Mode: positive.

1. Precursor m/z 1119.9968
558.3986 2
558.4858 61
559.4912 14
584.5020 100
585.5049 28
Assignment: No confident match or formula. Observed at 390 s.

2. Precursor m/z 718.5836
57.0704 11 C4H9+
60.0449 100 C2H6NO+
81.0702 10 C6H9+
95.0856 12 C7H11+
256.2636 19 C16H34NO+
264.2685 45 C18H34N+
282.2789 59 C18H36NO+
300.2894 40 C18H38NO2+
318.3003 16 C18H40NO3+
520.5082 11 C34H66NO2+
538.5197 84 C34H68NO3+
539.5233 32
556.5305 39 C34H70NO4+
557.5341 14
Assignment: Ion C40H80NO9+, likely [M+H]+ of C40H79NO9; structure open. Likely class: Fatty Acyls. Observed at 359 s.

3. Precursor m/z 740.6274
57.0705 22 C4H9+
59.0494 6 C3H7O+
71.0859 28 C5H11+
73.0652 8 C4H9O+
83.0856 5 C6H11+
85.1014 17 C6H13+
87.0442 9 C4H7O2+
89.0599 100
97.1014 8 C7H13+
117.0909 7 C6H13O2+
133.0861 48
177.1126 11
262.2527 4 C18H32N+
411.3619 4
Assignment: Ion C40H86NO10+, likely [M+NH4]+ of C40H82O10; structure open. Observed at 397 s.
Ranked candidates for C40H82O10 [M+NH4]+: CCCCCCCCCCCCCCCCCCCCCCOCCOCCOCCOCCOCCOCCOCCOCCOCCO (in silico) 16%; none of these 84%

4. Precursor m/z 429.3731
57.0705 5 C4H9+
69.0703 9 C5H9+
71.0859 7 C5H11+
81.0701 17 C6H9+
83.0858 5 C6H11+
95.0856 16 C7H11+
107.0856 6 C8H11+
109.1013 7 C8H13+
123.1169 5 C9H15+
135.1169 5 C10H15+
159.1171 7 C12H15+
175.1119 10 C12H15O+
411.3627 9 C29H47O+ loss of H2O
429.3732 100 C29H49O2+ precursor
Assignment: Level 3: related to the [M+H-H2O]+ ion of cholestan-6-oxo-3,5-diol (LMST01010126), CC(C)CCCC(C)C1CCC2C3CC(=O)C4(O)CC(O)CCC4(C)C3CCC12C, with +C2H4 (+28.0313 Da). That gives C29H49O2+. Treat the relationship as a lead only. Observed at 353 s.

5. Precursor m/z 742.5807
67.0546 5 C5H7+
81.0702 6 C6H9+
94.0654 4
95.0858 7 C7H11+
107.0857 6 C8H11+
121.1016 5 C9H13+
250.2536 11 C17H32N+
262.2529 100 C18H32N+
263.2567 15
264.2689 7 C18H34N+
280.2627 5 C18H34NO+
544.5103 12 C36H66NO2+
545.5128 6
562.5186 6 C36H68NO3+
Assignment: Lipid HexCer 36:2;O3 (C42H79NO9, [M+H]+); chains and positions are not fixed. Observed at 370 s.

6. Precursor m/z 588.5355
59.0497 3
81.0702 3
82.0654 4 C5H8N+
95.0857 2
252.2687 8 C17H34N+
264.2686 100 C18H34N+
265.2721 18
282.2790 12 C18H36NO+
570.5247 4 C38H68NO2+ loss of H2O
Assignment: Ion C38H70NO3+, likely [M+H]+ of C38H69NO3; structure open. Likely class: Sphingolipids. Observed at 398 s.

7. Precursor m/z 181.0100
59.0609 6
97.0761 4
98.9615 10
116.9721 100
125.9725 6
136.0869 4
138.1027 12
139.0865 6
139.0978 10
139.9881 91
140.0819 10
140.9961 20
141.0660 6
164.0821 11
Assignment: No confident match or formula. Observed at 396 s.

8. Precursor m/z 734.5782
60.0449 94 C2H6NO+
86.0602 9 C4H8NO+
252.2687 11 C17H34N+
264.2686 47 C18H34N+
265.2520 15 C18H33O+
272.2584 10 C16H34NO2+
282.2789 100 C18H36NO+
283.2826 15
300.2893 28 C18H38NO2+
536.5037 13 C34H66NO3+
554.5151 73 C34H68NO4+
555.5184 27
572.5251 24 C34H70NO5+
573.5285 9
Assignment: Ion C40H80NO10+, likely [M+H]+ of C40H79NO10; structure open. Observed at 353 s.

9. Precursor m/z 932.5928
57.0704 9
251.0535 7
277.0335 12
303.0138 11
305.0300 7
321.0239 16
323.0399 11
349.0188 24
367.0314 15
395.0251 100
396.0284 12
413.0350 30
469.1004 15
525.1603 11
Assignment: Unassigned. Observed at 360 s.

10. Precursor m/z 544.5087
56.0501 2
67.0547 2
81.0703 3
82.0654 5 C5H8N+
95.0857 2
252.2688 10 C17H34N+
262.2530 10 C18H32N+
263.2576 2
264.2687 100 C18H34N+
265.2722 17
282.2788 10 C18H36NO+
544.5093 3 C36H66NO2+ precursor
Assignment: Level 3: Cer 18:1;O2/18:2 | C36H67NO3 | [M+H-H2O]+. Double-bond positions are not determined. Observed at 392 s.

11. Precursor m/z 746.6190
57.0704 12 C4H9+
60.0449 100 C2H6NO+
71.0860 9 C5H11+
95.0858 10 C7H11+
264.2689 41 C18H34N+
282.2791 62 C18H36NO+
284.2948 20 C18H38NO+
300.2899 44 C18H38NO2+
318.3008 14 C18H40NO3+
548.5409 9 C36H70NO2+
566.5521 59 C36H72NO3+
567.5545 26
584.5624 32 C36H74NO4+
585.5668 9
Assignment: Ion C42H84NO9+, likely [M+H]+ of C42H83NO9; structure open. Observed at 386 s.

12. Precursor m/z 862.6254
82.0653 2 C5H8N+
252.2687 10 C17H34N+
256.2634 2 C16H34NO+
264.2686 100 C18H34N+
265.2721 15
282.2789 10 C18H36NO+
502.4986 3 C34H64NO+
520.5089 13 C34H66NO2+
521.5118 5
Assignment: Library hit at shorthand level: Hex2Cer 18:1;O2/16:0 | C46H87NO13 | [M+H]+. Double-bond positions are not determined. Class: dihexosylceramide. Observed at 361 s.

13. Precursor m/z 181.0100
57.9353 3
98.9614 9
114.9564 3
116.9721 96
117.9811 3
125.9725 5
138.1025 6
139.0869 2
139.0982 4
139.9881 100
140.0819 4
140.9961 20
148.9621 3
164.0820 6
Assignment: No annotation. Observed at 386 s.

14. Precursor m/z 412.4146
57.0704 4 C4H9+
62.0606 100 C2H8NO+
71.0859 6 C5H11+
81.0701 3
85.1015 2
95.0857 6 C7H11+
394.4052 5 C26H52NO+ loss of H2O
395.3884 7 C26H51O2+ loss of NH3
396.3917 2
412.4156 18 C26H54NO2+ precursor
Assignment: [M+H]+ of NAE 24:0, C26H53NO2 (rule-based lipid annotation). Observed at 380 s.

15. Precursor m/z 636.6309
59.0497 6 C3H7O+
81.0702 3
82.0655 4
87.0443 6 C4H7O2+
95.0857 2
250.2527 13 C17H32N+
251.2559 3
252.2689 9 C17H34N+
264.2685 100 C18H34N+
265.2721 17
282.2787 11 C18H36NO+
618.6195 3
Assignment: ceramide; Cer 18:1;O2/23:0; C41H81NO3; [M+H]+. Double-bond positions are not determined. Observed at 387 s.

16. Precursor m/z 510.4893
81.0701 3
82.0653 5 C5H8N+
95.0857 3
224.2376 3
236.2375 34 C16H30N+
237.2407 5
252.2688 9 C17H34N+
254.2486 3
264.2686 100 C18H34N+
265.2720 17
282.2789 10 C18H36NO+
283.2832 3
492.4778 7 C32H62NO2+ loss of H2O
493.4820 3
Assignment: [M+H]+ of Cer 32:1;O2, C32H63NO3 (rule-based lipid annotation). Only the total of carbons and double bonds is known. Observed at 383 s.

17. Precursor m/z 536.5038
57.0704 6 C4H9+
60.0449 100 C2H6NO+
71.0859 5 C5H11+
81.0701 6 C6H9+
95.0856 8 C7H11+
252.2685 10 C17H34N+
262.2530 9 C18H32N+
263.2351 8
264.2683 43 C18H34N+
265.2719 7
280.2632 45 C18H34NO+
281.2665 9
282.2788 18 C18H36NO+
298.2736 12 C18H36NO2+
Assignment: Lipid: Cer 18:1;O2/16:1 (C34H65NO3, [M+H]+). Double-bond positions are not determined. Observed at 369 s.

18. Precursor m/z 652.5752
57.0705 27 C4H9+
59.0497 15 C3H7O+
60.0450 9
71.0859 25 C5H11+
73.0652 6 C4H9O+
81.0701 7 C6H9+
83.0858 7 C6H11+
85.1015 17 C6H13+
89.0599 100
97.1014 9 C7H13+
117.0913 7 C6H13O2+
133.0861 60
177.1122 11
327.2020 7 C14H31O8+
Assignment: Ion C36H78NO8+, likely [M+NH4]+ of C36H74O8; structure open. Likely class: Organooxygen compounds. Observed at 400 s.
Ranked candidates for C36H74O8 [M+NH4]+: CCCCCCCCCCCCCCCCCCCCCCOCCOCCOCCOCCOCCOCCOCCO (in silico) 17%; none of these 83%

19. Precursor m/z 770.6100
56.0501 3
67.0547 4
81.0703 5 C6H9+
93.0699 3
95.0857 4 C7H11+
109.1015 4
250.2529 14 C17H32N+
262.2531 100 C18H32N+
263.2563 16
264.2686 9 C18H34N+
280.2628 7 C18H34NO+
572.5405 12 C38H70NO2+
573.5466 5
590.5523 5 C38H72NO3+
Assignment: Ion C44H84NO9+, likely [M+H]+ of C44H83NO9; structure open. Likely class: Sphingolipids. Observed at 396 s.

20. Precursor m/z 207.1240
83.0605 15 C4H7N2+
84.0447 4
115.9642 7
124.0870 27 C6H10N3+ loss of C4H5NO
125.0707 4 C6H9N2O+ loss of C4H6N2
148.0869 22 C8H10N3+ loss of C2H5NO
149.0598 3
149.0711 11 C8H9N2O+ loss of C2H6N2
150.0662 7 C7H8N3O+ loss of C3H7N
165.1137 100 C8H13N4+ loss of C2H2O
166.0977 32 C8H12N3O+ loss of C2H3N
166.1189 7
190.0975 7 C10H12N3O+ loss of NH3
207.1248 31 C10H15N4O+ precursor
Assignment: Ion formula C10H15N4O+; adduct and structure open. Observed at 394 s.

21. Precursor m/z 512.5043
60.0449 32 C2H6NO+
67.0547 11 C5H7+
70.0656 8 C4H8N+
81.0702 15 C6H9+
95.0857 19 C7H11+
109.1014 9 C8H13+
228.2325 39 C14H30NO+
238.2529 9 C16H32N+
256.2636 24 C16H34NO+
266.2842 30 C18H36N+
284.2946 46 C18H38NO+
302.3049 9 C18H40NO2+
494.4936 100 C32H64NO2+ loss of H2O
495.4966 37
Assignment: Ion C32H66NO3+, likely [M+H]+ of C32H65NO3; structure open. Likely class: Sphingolipids. Observed at 401 s.

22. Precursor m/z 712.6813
57.0705 11 C4H9+
60.0449 83 C2H6NO+
71.0860 13 C5H11+
81.0701 12 C6H9+
93.0699 11 C7H9+
95.0860 15 C7H11+
252.2682 13 C17H34N+
264.2685 51 C18H34N+
265.2522 10 C18H33O+
282.2788 100 C18H36NO+
283.2817 16
300.2888 27 C18H38NO2+
694.6733 33 C44H88NO4+ loss of H2O
695.6787 17
Assignment: Ion formula C44H90NO5+; adduct and structure open. Likely class: Sphingolipids. Observed at 355 s.

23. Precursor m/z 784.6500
57.0705 20 C4H9+
59.0497 5 C3H7O+
71.0859 26 C5H11+
73.0651 8 C4H9O+
83.0858 6 C6H11+
85.1013 18 C6H13+
87.0443 11 C4H7O2+
89.0599 100
90.0629 2
97.1013 7 C7H13+
117.0912 8 C6H13O2+
133.0861 53
177.1124 18
447.3461 5
Assignment: Ion C42H90NO11+, likely [M+NH4]+ of C42H86O11; structure open. Observed at 397 s.
Ranked candidates for C42H86O11 [M+NH4]+: CCCCCCCCCCCCCCCCCCCCCCOCCOCCOCCOCCOCCOCCOCCOCCOCCOCCO 43%; CCCCCCCCCCCCCCCCCCCCOCC(C)OCC(C)OCCOCCOCCOCCOCCOCCOCCOCCO (in silico) 3%; none of these 54%

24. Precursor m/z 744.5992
81.0701 4 C6H9+
82.0654 3
95.0856 4
121.1014 3
224.2376 6 C15H30N+
236.2375 32 C16H30N+
237.2411 5
252.2687 17 C17H34N+
264.2686 100 C18H34N+
265.2722 16
282.2788 8 C18H36NO+
546.5251 11 C36H68NO2+
547.5280 6 C40H67+
564.5370 6 C36H70NO3+
Assignment: Ion C42H82NO9+, likely [M+H]+ of C42H81NO9; structure open. Likely class: Sphingolipids. Observed at 393 s.

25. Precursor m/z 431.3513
57.0704 23 C4H9+
71.0859 18 C5H11+
85.1014 10 C6H13+
89.0598 12
119.0857 32 C9H11+
133.0863 8
135.0805 12 C9H11O+
151.0756 21 C9H11O2+
165.0550 9 C9H9O3+
165.0914 14 C10H13O2+
167.0705 100 C9H11O3+
193.0863 9 C11H13O3+
207.1016 13 C12H15O3+
431.3517 26 C28H47O3+ precursor
Assignment: Ion formula C28H47O3+; adduct and structure open. Observed at 373 s.

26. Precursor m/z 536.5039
56.0501 5 C3H6N+
67.0547 3
81.0702 4 C6H9+
82.0654 5 C5H8N+
95.0856 4 C7H11+
252.2688 21 C17H34N+
253.2722 3
262.2530 24 C18H32N+
263.2568 5
264.2686 100 C18H34N+
265.2722 17
280.2637 4
282.2790 14 C18H36NO+
518.4938 5 C34H64NO2+ loss of H2O
Assignment: Head-group and chain ions give ceramide: Cer 18:1;O2/16:1, C34H65NO3, [M+H]+. Double-bond positions are not determined. Observed at 398 s.

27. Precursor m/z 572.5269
60.0449 100 C2H6NO+
69.0702 8 C5H9+
81.0700 13 C6H9+
86.0602 11 C4H8NO+
252.2690 9 C17H34N+
264.2685 48 C18H34N+
265.2482 11
282.2790 88 C18H36NO+
283.2825 15
300.2894 27 C18H38NO2+
411.3624 20
536.5038 11 C34H66NO3+ loss of 2 H2O
554.5149 49 C34H68NO4+ loss of H2O
555.5179 19
Assignment: Ion C34H70NO5+, likely [M+H]+ of C34H69NO5; structure open. Likely class: Sphingolipids. Observed at 383 s.

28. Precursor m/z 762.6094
60.0449 94 C2H6NO+
95.0857 10 C7H11+
252.2680 12 C17H34N+
264.2686 49 C18H34N+
265.2486 14
282.2790 100 C18H36NO+
283.2834 13
300.2894 36 C18H38NO2+
538.5190 10 C34H68NO3+
564.5346 15 C36H70NO3+
582.5472 72 C36H72NO4+
583.5497 33
600.5577 24 C36H74NO5+
601.5616 11
Assignment: Ion C42H84NO10+, likely [M+H]+ of C42H83NO10; structure open. Likely class: Sphingolipids. Observed at 379 s.

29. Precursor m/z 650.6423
60.0450 8 C2H6NO+
81.0702 9 C6H9+
83.0857 5 C6H11+
95.0856 8 C7H11+
109.1013 6 C8H13+
252.2684 10 C17H34N+
264.2686 100 C18H34N+
265.2720 17
266.2846 10 C18H36N+
282.2786 10 C18H36NO+
284.2947 14 C18H38NO+
302.3048 4
632.6343 18 C42H82NO2+ loss of H2O
633.6363 8
Assignment: [M+H]+ of Cer 18:1;O2/24:0, C42H83NO3 (rule-based lipid annotation). Double-bond positions are not determined. Observed at 382 s.

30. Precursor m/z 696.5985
57.0705 25 C4H9+
59.0497 14 C3H7O+
71.0860 24 C5H11+
73.0653 6 C4H9O+
83.0858 5 C6H11+
85.1013 16 C6H13+
87.0443 9 C4H7O2+
89.0599 100
97.1013 5 C7H13+
101.0711 5
117.0910 9 C6H13O2+
133.0861 56
177.1126 16
371.2264 5 C16H35O9+
Assignment: Ion C38H82NO9+, likely [M+NH4]+ of C38H78O9; structure open. Likely class: Organooxygen compounds. Observed at 399 s.
Ranked candidates for C38H78O9 [M+NH4]+: CCCCCCCCCCCCCCCCCCCCCCOCCOCCOCCOCCOCCOCCOCCOCCO (in silico) 18%; none of these 82%

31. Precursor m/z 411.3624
57.0704 2 C4H9+
69.0703 2 C5H9+
71.0860 2 C5H11+
81.0702 18 C6H9+
83.0858 1 C6H11+
85.1014 2 C6H13+
93.0699 1 C7H9+
95.0857 4 C7H11+
107.0493 3 C7H7O+
107.0857 2 C8H11+
109.1013 2 C8H13+
157.1015 4 C12H13+
163.1483 1 C12H19+
411.3627 100 C29H47O+ precursor
Assignment: Ion formula C29H47O+; adduct and structure open. Likely class: Steroids and steroid derivatives. Observed at 375 s.

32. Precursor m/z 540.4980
56.0502 4 C3H6N+
81.0702 4
82.0653 5 C5H8N+
95.0856 4 C7H11+
121.1015 3
238.2531 23 C16H32N+
239.2563 4
250.2530 100 C17H32N+
251.2566 16
264.2686 14 C18H34N+
268.2633 8 C17H34NO+
492.4783 4
504.4776 8 C33H62NO2+ loss of 2 H2O
505.4803 4
Assignment: Ion formula C33H66NO4+; adduct and structure open. Observed at 384 s.

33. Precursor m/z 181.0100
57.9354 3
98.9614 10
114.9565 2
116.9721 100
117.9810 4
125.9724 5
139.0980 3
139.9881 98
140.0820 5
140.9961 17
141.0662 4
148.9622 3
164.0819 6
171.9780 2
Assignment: No annotation. Observed at 373 s.

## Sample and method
Organism: Homo sapiens
Instrument: Q Exactive
Material: feces
Method: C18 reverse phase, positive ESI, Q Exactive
Extract: ethanol-water (9:1)
Time: day 1
